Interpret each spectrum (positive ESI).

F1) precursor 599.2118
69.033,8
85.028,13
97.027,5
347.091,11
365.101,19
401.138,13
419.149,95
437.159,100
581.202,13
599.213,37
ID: Assigned ions: 437.159 C25H25O7+, 419.149 C25H23O6+. C31H35O12+; most likely C31H34O12 as [M+H]+. No structure assigned. Energy setting: 27.5.

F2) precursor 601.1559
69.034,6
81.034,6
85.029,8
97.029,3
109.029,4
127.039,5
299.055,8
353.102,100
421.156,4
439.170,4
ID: Main product ions: 353.102 C20H17O6+, 299.055 C16H11O6+, 85.029 C4H5O2+. C29H29O14+; most likely C29H28O14 as [M+H]+. No structure assigned. Energy setting: 27.5.

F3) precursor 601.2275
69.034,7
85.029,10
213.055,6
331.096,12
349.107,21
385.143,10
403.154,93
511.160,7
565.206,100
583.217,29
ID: Fragments: 565.206 C31H33O10+, 403.154 C25H23O5+. C31H37O12+; most likely C31H36O12 as [M+H]+. No structure assigned. Energy setting: 27.5.

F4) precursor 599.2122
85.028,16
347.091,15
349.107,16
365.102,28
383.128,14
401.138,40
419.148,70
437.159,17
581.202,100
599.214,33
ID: Peaks explained: 581.202 C31H33O11+, 419.148 C25H23O6+, 401.138 C25H21O5+, 365.102 C21H17O6+. C31H35O12+; most likely C31H34O12 as [M+H]+. No structure assigned. Energy setting: 27.5.

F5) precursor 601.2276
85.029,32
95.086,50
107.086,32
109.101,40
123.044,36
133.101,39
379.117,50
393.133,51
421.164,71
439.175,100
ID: Main product ions: 439.175 C25H27O7+, 421.164 C25H25O6+, 393.133 C23H21O6+. Best ion formula, uncertain: C31H37O12+. Energy setting: 27.5.

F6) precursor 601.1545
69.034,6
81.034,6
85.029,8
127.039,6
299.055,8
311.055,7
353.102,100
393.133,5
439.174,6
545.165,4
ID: Fragments: 353.102 C20H17O6+, 85.029 C4H5O2+. C29H29O14+; most likely C29H28O14 as [M+H]+. No structure assigned. Energy setting: 27.5.

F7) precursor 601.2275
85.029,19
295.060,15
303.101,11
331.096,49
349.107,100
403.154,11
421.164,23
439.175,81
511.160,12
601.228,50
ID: Assigned ions: 439.175 C25H27O7+, 349.107 C21H17O5+, 331.096 C21H15O4+. C31H37O12+; most likely C31H36O12 as [M+H]+. No structure assigned. Energy setting: 27.5.

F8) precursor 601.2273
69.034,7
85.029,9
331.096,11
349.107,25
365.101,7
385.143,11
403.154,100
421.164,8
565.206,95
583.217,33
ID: Fragments: 583.217 C31H35O11+, 565.206 C31H33O10+, 403.154 C25H23O5+. C31H37O12+; most likely C31H36O12 as [M+H]+. No structure assigned. Energy setting: 27.5.

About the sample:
Study organism: Ormosia hosiei
Instrument: Q Exactive
Title: Reference metabolome of Ormosia hosiei, several tissues, redundant spectra removed
